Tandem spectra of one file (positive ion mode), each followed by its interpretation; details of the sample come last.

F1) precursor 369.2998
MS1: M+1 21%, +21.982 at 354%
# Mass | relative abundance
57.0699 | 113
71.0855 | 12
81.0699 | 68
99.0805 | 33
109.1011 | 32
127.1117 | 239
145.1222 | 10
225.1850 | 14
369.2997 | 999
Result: The ion is C22H41O4+. May be an in-source fragment. Confidence 1.00. It comes off at 975 s. CE 23.

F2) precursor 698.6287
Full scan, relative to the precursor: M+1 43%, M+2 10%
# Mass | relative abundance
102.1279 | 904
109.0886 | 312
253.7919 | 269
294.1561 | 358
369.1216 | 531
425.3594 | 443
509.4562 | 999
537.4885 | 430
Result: The ion is C42H84NO6+. Likely class: Glycerolipids. Confidence 0.99. It comes off at 976 s. CE 23.

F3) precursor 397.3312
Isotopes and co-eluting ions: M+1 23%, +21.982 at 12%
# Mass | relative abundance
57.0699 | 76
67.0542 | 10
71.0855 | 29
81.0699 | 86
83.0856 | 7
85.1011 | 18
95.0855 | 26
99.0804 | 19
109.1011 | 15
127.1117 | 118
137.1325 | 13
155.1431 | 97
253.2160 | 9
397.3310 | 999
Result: The ion is C24H45O4+. May be an in-source fragment. Confidence 0.99. It comes off at 977 s. CE 23.

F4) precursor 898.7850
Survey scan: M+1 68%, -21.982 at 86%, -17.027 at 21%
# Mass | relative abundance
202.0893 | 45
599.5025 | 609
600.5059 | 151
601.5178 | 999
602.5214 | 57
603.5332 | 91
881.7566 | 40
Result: triacylglycerol; TG 54:5; C57H100O6; [M+NH4]+. Sum composition; the individual chains are not resolved. It comes off at 977 s. CE 23.

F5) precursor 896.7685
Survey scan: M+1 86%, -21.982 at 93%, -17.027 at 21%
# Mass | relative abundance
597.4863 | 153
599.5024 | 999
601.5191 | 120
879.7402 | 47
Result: triacylglycerol; TG 54:6; C57H98O6; [M+NH4]+. It comes off at 981 s. CE 23.

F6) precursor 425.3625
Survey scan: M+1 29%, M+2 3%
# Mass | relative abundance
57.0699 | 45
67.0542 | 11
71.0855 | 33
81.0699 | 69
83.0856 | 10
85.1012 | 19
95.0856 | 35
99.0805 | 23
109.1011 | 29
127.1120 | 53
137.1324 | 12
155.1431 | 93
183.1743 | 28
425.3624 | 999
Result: The ion is C26H49O4+. May be an in-source fragment. Confidence 1.00. It comes off at 983 s. CE 23.

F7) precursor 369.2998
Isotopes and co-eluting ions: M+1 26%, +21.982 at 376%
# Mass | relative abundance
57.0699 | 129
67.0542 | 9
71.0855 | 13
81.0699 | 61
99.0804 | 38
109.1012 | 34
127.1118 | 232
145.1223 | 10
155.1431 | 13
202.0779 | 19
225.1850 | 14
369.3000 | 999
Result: The ion is C22H41O4+. May be an in-source fragment. Confidence 1.00. It comes off at 985 s. CE 23.

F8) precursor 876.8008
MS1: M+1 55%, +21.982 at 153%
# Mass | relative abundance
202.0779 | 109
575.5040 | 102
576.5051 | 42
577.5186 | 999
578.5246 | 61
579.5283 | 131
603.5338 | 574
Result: [M+NH4]+ of TG 52:2, C55H102O6 (rule-based lipid annotation). Sum composition; the individual chains are not resolved. It comes off at 985 s. CE 23.

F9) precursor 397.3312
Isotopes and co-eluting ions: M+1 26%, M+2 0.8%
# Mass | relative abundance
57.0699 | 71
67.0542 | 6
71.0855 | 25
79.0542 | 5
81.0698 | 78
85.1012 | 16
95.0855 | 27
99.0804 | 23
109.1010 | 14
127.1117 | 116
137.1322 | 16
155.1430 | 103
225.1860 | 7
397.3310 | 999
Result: The ion is C24H45O4+. May be an in-source fragment. Confidence 0.99. It comes off at 988 s. CE 23.

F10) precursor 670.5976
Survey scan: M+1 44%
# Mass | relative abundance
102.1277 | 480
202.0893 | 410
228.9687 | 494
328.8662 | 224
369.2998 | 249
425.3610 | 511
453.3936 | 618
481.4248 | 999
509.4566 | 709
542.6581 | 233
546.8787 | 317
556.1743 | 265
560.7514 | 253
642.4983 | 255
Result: The ion is C40H80NO6+. Likely class: Glycerolipids. Confidence 0.99. It comes off at 992 s. CE 23.

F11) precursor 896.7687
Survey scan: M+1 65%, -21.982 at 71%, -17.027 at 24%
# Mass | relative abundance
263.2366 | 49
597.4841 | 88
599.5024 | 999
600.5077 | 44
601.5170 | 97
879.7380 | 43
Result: triacylglycerol; TG 54:6; C57H98O6; [M+NH4]+. Sum composition; the individual chains are not resolved. It comes off at 993 s. CE 23.

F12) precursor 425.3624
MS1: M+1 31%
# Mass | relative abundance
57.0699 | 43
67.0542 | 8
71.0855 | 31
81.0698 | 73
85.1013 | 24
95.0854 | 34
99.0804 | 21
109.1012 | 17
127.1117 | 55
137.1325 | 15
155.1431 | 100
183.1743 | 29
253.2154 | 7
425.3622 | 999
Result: The ion is C26H49O4+. May be an in-source fragment. Confidence 1.00. It comes off at 993 s. CE 23.

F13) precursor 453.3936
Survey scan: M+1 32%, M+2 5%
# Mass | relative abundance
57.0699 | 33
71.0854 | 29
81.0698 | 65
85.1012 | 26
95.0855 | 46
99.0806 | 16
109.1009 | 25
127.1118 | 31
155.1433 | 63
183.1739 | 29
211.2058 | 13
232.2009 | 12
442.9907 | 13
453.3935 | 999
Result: The ion is C28H53O4+. May be an in-source fragment. Confidence 0.94. It comes off at 995 s. CE 23.

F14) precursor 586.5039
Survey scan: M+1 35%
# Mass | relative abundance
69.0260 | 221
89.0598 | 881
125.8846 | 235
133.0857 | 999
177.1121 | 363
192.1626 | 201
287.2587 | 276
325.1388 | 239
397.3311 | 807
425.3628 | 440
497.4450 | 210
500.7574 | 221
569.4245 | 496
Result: The ion is C34H68NO6+. Confidence 1.00. It comes off at 996 s. CE 23.

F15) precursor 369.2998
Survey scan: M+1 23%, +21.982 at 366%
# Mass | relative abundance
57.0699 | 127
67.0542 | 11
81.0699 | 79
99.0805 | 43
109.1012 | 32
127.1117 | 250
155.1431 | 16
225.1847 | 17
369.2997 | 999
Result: The ion is C22H41O4+. Confidence 1.00. It comes off at 996 s. CE 23.

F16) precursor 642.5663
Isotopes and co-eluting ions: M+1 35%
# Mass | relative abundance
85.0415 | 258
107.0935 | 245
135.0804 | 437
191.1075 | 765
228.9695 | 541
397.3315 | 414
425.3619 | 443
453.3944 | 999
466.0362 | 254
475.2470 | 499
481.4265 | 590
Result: Ion formula probably C38H76NO6+. It comes off at 997 s. CE 23.

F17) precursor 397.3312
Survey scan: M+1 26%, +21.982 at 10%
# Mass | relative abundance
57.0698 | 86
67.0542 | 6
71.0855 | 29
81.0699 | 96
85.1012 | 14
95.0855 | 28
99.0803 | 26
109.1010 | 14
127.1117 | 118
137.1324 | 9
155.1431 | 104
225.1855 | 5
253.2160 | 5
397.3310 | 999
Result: The ion is C24H45O4+. Likely class: Fatty Acyls. May be an in-source fragment. Confidence 0.99. It comes off at 998 s. CE 23.

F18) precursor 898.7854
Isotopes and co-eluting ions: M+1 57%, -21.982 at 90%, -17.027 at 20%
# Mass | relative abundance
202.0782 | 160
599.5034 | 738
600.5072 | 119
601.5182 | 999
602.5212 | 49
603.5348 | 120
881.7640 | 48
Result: Lipid: TG 54:5 (C57H100O6, [M+NH4]+). Sum composition; the individual chains are not resolved. It comes off at 1000 s. CE 23.

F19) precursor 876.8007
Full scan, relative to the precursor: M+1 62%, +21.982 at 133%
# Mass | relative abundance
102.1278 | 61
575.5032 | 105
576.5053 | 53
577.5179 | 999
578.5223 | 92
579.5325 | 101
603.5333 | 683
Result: Level 3: TG 52:2 | C55H102O6 | [M+NH4]+. Only the total of carbons and double bonds is known. It comes off at 1003 s. CE 23.

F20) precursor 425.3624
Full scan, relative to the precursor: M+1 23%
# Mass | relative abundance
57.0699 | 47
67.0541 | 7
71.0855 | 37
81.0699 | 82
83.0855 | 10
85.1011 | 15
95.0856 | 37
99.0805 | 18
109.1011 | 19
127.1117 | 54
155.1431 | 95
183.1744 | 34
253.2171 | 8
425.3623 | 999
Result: The ion is C26H49O4+. May be an in-source fragment. Confidence 1.00. It comes off at 1004 s. CE 23.

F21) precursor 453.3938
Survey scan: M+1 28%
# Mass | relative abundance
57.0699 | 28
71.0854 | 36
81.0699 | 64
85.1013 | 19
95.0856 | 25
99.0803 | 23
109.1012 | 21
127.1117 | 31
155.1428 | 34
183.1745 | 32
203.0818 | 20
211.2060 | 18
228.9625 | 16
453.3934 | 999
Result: The ion is C28H53O4+. May be an in-source fragment. Confidence 0.94. It comes off at 1006 s. CE 23.

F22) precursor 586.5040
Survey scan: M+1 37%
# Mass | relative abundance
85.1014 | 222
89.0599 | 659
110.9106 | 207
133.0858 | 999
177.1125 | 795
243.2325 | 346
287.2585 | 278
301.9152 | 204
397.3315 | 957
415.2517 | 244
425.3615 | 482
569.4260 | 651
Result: Ion formula probably C34H68NO6+. It comes off at 1006 s. CE 23.

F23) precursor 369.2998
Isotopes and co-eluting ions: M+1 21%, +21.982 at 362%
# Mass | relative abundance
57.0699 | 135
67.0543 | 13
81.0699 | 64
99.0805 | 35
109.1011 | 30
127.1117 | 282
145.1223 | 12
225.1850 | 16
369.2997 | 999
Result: The ion is C22H41O4+. May be an in-source fragment. Confidence 1.00. It comes off at 1007 s. CE 23.

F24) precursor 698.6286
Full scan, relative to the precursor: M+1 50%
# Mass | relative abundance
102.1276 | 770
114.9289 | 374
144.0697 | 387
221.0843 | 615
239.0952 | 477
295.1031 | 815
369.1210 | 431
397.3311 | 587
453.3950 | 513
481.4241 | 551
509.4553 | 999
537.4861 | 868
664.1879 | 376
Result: The ion is C42H84NO6+. Likely class: Glycerolipids. Confidence 0.99. It comes off at 1008 s. CE 23.

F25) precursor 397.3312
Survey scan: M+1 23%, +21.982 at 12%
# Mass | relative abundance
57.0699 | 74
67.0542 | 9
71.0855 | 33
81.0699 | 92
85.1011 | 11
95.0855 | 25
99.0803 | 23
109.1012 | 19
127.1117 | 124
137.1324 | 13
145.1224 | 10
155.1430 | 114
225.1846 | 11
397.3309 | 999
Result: The ion is C24H45O4+. May be an in-source fragment. Confidence 0.99. Possibly an in-source product of F22. It comes off at 1009 s. CE 23.

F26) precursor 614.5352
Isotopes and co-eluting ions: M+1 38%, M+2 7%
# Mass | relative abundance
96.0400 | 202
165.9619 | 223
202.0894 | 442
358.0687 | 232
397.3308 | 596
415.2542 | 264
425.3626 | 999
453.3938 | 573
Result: Ion formula probably C36H72NO6+. It comes off at 1010 s. CE 23.

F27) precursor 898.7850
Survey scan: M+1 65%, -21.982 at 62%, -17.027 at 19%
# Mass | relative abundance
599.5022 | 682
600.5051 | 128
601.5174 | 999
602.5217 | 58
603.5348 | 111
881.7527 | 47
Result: [M+NH4]+ of TG 54:5, C57H100O6 (rule-based lipid annotation). It comes off at 1012 s. CE 23.

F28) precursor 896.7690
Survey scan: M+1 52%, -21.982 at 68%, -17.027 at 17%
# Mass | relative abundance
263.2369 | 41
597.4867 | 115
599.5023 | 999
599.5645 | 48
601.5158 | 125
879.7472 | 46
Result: [M+NH4]+ of TG 54:6, C57H98O6 (rule-based lipid annotation). Sum composition; the individual chains are not resolved. It comes off at 1012 s. CE 23.

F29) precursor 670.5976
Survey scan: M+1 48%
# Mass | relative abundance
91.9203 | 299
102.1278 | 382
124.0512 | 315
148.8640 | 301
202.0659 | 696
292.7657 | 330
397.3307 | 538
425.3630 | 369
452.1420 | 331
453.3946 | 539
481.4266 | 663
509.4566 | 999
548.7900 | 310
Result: The ion is C40H80NO6+. Confidence 0.99. It comes off at 1014 s. CE 23.

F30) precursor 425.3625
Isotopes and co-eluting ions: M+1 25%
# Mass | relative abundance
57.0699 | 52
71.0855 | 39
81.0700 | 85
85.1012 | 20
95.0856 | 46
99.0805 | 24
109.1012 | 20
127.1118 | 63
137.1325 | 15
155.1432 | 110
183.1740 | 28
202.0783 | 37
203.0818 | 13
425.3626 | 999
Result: The ion is C26H49O4+. May be an in-source fragment. Confidence 1.00. It comes off at 1015 s. CE 23.

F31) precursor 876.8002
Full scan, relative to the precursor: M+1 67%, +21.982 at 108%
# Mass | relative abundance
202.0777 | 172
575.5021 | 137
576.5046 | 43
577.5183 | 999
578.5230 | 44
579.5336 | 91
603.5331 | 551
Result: [M+NH4]+ of TG 52:2, C55H102O6 (rule-based lipid annotation). It comes off at 1015 s. CE 23.

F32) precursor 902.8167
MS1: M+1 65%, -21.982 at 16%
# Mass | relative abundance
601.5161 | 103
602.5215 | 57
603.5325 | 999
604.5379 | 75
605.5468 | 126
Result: triacylglycerol; TG 54:3; C57H104O6; [M+NH4]+. It comes off at 1016 s. CE 23.

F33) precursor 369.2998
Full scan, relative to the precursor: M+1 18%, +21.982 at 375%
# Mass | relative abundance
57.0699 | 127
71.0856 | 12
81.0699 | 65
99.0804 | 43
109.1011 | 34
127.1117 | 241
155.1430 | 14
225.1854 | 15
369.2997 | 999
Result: The ion is C22H41O4+. Likely class: Fatty Acyls. May be an in-source fragment. Confidence 1.00. It comes off at 1017 s. CE 23.

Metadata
Sample origin: Homo sapiens
Mass spectrometer: Thermo Orbitrap Exploris 240
Sample: treatment: HCMV infection (TB40/E-GFP); material: cultured fibroblast cells; time: 48 hours post infection; strain: HFF-hTERT fibroblasts; sample source: Primary human fibroblast cells (HFF); chromatography: Reversed phase; Phenomenex Kinetex C18 (100 x 2.1mm,2.6um)
Study: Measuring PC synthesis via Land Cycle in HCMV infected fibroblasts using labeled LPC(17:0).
